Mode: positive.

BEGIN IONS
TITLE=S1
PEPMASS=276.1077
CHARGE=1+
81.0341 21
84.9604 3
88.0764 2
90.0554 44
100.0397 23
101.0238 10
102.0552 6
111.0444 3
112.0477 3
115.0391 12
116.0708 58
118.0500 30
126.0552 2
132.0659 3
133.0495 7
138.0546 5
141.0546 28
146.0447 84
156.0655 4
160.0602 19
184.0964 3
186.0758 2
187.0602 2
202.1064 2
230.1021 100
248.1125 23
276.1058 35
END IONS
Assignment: The ion is C11H18NO7+. Class: Carboxylic acids and derivatives. Retention time: 0.7 min.
Peaks: m/z 81.0341 C5H5O+; m/z 90.0554 C3H8NO2+; m/z 100.0397 C4H6NO2+; m/z 101.0238 C4H5O3+; m/z 102.0552 C4H8NO2+; m/z 115.0391 C5H7O3+; m/z 116.0708 C5H10NO2+; m/z 118.0500 C4H8NO3+; m/z 133.0495 C5H9O4+; m/z 138.0546 C7H8NO2+; m/z 141.0546 C7H9O3+; m/z 146.0447 C5H8NO4+; m/z 160.0602 C6H10NO4+; m/z 230.1021 C10H16NO5+ loss of CH2O2; m/z 248.1125 C10H18NO6+ loss of CO; m/z 276.1058 C11H18NO7+ precursor

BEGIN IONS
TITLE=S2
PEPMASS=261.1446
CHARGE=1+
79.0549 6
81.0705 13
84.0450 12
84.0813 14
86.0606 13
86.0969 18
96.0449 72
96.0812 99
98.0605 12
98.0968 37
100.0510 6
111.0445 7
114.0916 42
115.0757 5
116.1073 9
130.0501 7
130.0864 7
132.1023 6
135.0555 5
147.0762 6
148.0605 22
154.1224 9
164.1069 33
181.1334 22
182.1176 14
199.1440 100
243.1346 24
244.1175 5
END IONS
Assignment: Not annotated. Retention time: 0.8 min.

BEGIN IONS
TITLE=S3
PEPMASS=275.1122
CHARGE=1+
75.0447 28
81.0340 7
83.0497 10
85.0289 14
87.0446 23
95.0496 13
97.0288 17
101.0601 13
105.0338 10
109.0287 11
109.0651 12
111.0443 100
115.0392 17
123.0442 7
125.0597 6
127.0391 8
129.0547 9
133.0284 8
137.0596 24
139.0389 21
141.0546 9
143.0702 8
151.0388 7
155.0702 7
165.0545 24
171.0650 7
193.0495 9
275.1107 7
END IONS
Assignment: Ion C12H19O7+, likely [M+H]+ of C12H18O7; structure open. Retention time: 0.9 min.
Peaks: m/z 75.0447 C3H7O2+; m/z 81.0340 C5H5O+; m/z 83.0497 C5H7O+; m/z 85.0289 C4H5O2+; m/z 87.0446 C4H7O2+; m/z 95.0496 C6H7O+; m/z 97.0288 C5H5O2+; m/z 101.0601 C5H9O2+; m/z 105.0338 C7H5O+; m/z 109.0287 C6H5O2+; m/z 109.0651 C7H9O+; m/z 111.0443 C6H7O2+; m/z 115.0392 C5H7O3+; m/z 123.0442 C7H7O2+; m/z 125.0597 C7H9O2+; m/z 127.0391 C6H7O3+; m/z 129.0547 C6H9O3+; m/z 133.0284 C8H5O2+; m/z 137.0596 C8H9O2+; m/z 139.0389 C7H7O3+; m/z 141.0546 C7H9O3+; m/z 143.0702 C7H11O3+; m/z 151.0388 C8H7O3+; m/z 155.0702 C8H11O3+; m/z 165.0545 C9H9O3+; m/z 171.0650 C8H11O4+; m/z 193.0495 C10H9O4+ loss of C2H10O3; m/z 275.1107 C12H19O7+ precursor

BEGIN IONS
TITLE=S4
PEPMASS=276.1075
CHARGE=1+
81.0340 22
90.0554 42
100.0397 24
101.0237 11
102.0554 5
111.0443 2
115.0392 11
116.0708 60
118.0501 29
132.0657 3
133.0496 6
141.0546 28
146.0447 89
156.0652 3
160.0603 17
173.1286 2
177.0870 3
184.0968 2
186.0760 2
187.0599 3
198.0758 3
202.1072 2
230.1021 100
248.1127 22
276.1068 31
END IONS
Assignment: The ion is C11H18NO7+. Class: Carboxylic acids and derivatives. Retention time: 1.0 min.
Peaks: m/z 81.0340 C5H5O+; m/z 90.0554 C3H8NO2+; m/z 100.0397 C4H6NO2+; m/z 101.0237 C4H5O3+; m/z 102.0554 C4H8NO2+; m/z 115.0392 C5H7O3+; m/z 116.0708 C5H10NO2+; m/z 118.0501 C4H8NO3+; m/z 133.0496 C5H9O4+; m/z 141.0546 C7H9O3+; m/z 146.0447 C5H8NO4+; m/z 160.0603 C6H10NO4+; m/z 230.1021 C10H16NO5+ loss of CH2O2; m/z 248.1127 C10H18NO6+ loss of CO; m/z 276.1068 C11H18NO7+ precursor

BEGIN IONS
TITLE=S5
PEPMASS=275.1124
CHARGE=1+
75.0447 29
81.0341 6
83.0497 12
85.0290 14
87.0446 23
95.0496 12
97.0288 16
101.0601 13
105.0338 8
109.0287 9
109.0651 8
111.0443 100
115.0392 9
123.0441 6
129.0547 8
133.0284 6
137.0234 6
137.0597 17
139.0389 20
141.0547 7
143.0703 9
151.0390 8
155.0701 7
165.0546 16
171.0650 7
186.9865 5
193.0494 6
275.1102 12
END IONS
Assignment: Ion C12H19O7+, likely [M+H]+ of C12H18O7; structure open. Retention time: 1.0 min.
Peaks: m/z 75.0447 C3H7O2+; m/z 81.0341 C5H5O+; m/z 83.0497 C5H7O+; m/z 85.0290 C4H5O2+; m/z 87.0446 C4H7O2+; m/z 95.0496 C6H7O+; m/z 97.0288 C5H5O2+; m/z 101.0601 C5H9O2+; m/z 105.0338 C7H5O+; m/z 109.0287 C6H5O2+; m/z 109.0651 C7H9O+; m/z 111.0443 C6H7O2+; m/z 115.0392 C5H7O3+; m/z 123.0441 C7H7O2+; m/z 129.0547 C6H9O3+; m/z 133.0284 C8H5O2+; m/z 137.0234 C7H5O3+; m/z 137.0597 C8H9O2+; m/z 139.0389 C7H7O3+; m/z 141.0547 C7H9O3+; m/z 143.0703 C7H11O3+; m/z 151.0390 C8H7O3+; m/z 155.0701 C8H11O3+; m/z 165.0546 C9H9O3+; m/z 171.0650 C8H11O4+; m/z 193.0494 C10H9O4+ loss of C2H10O3; m/z 275.1102 C12H19O7+ precursor

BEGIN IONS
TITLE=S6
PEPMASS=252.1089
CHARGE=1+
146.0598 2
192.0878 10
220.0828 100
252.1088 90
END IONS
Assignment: The ion is C10H14N5O3+. Retention time: 1.3 min.
Peaks: m/z 192.0878 C8H10N5O+ loss of C2H4O2; m/z 220.0828 C9H10N5O2+ loss of CH4O; m/z 252.1088 C10H14N5O3+ precursor

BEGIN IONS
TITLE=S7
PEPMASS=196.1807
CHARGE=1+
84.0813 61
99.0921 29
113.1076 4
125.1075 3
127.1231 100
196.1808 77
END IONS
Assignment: The ion is C11H22N3+. Retention time: 1.3 min.
Peaks: m/z 84.0813 C5H10N+; m/z 99.0921 C5H11N2+ loss of C6H11N; m/z 113.1076 C6H13N2+ loss of C5H9N; m/z 127.1231 C7H15N2+ loss of C4H7N; m/z 196.1808 C11H22N3+ precursor

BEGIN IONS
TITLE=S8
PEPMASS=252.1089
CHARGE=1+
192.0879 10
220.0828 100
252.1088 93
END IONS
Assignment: The ion is C10H14N5O3+. Retention time: 1.4 min.
Peaks: m/z 192.0879 C8H10N5O+ loss of C2H4O2; m/z 220.0828 C9H10N5O2+ loss of CH4O; m/z 252.1088 C10H14N5O3+ precursor

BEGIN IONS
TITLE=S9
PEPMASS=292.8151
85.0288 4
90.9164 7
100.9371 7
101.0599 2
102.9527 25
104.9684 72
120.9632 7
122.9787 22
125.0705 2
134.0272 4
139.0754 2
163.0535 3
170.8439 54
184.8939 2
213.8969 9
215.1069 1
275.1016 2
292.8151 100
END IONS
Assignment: Unassigned. Retention time: 1.5 min.

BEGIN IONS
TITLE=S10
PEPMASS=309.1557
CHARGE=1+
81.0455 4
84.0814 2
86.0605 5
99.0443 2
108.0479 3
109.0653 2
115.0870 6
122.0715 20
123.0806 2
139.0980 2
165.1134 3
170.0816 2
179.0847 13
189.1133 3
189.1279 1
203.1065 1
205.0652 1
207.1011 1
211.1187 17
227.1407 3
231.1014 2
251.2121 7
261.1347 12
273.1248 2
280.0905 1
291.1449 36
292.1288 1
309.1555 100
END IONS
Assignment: Ion formula probably C14H21N4O4+. Retention time: 1.6 min.
Peaks: m/z 81.0455 C4H5N2+; m/z 84.0814 C5H10N+; m/z 86.0605 C4H8NO+; m/z 99.0443 C5H7O2+; m/z 109.0653 C7H9O+; m/z 115.0870 C5H11N2O+; m/z 122.0715 C6H8N3+; m/z 123.0806 C8H11O+; m/z 139.0980 C6H11N4+; m/z 170.0816 C8H12NO3+; m/z 211.1187 C9H15N4O2+ loss of C5H6O2; m/z 261.1347 C13H17N4O2+ loss of CH4O2; m/z 291.1449 C14H19N4O3+ loss of H2O; m/z 309.1555 C14H21N4O4+ precursor

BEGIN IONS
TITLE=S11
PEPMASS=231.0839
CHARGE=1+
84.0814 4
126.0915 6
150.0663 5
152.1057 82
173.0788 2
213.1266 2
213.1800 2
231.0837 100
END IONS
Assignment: Unassigned. Retention time: 1.6 min.

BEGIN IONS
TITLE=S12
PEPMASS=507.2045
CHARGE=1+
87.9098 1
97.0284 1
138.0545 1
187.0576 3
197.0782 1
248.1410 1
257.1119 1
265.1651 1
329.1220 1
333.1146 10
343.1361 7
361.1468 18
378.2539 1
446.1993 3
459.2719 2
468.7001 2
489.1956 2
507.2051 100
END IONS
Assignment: Ion C20H36NaO13+, likely [M+Na]+ of C20H36O13; structure open. Class: Organooxygen compounds. Retention time: 1.7 min.
Peaks: m/z 97.0284 C5H5O2+; m/z 187.0576 C6H12NaO5+; m/z 197.0782 C8H14NaO4+; m/z 265.1651 C12H25O6+; m/z 329.1220 C13H22NaO8+; m/z 343.1361 C14H24NaO8+; m/z 361.1468 C14H26NaO9+; m/z 489.1956 C20H34NaO12+ loss of H2O; m/z 507.2051 C20H36NaO13+ precursor

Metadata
Source given for the study: environmental samples
Mass spectrometer: Q Exactive
Preparation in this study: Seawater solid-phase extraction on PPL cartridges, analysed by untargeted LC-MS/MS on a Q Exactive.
Extract: PPL solid-phase extraction
Material: coastal sea water DOM
Study: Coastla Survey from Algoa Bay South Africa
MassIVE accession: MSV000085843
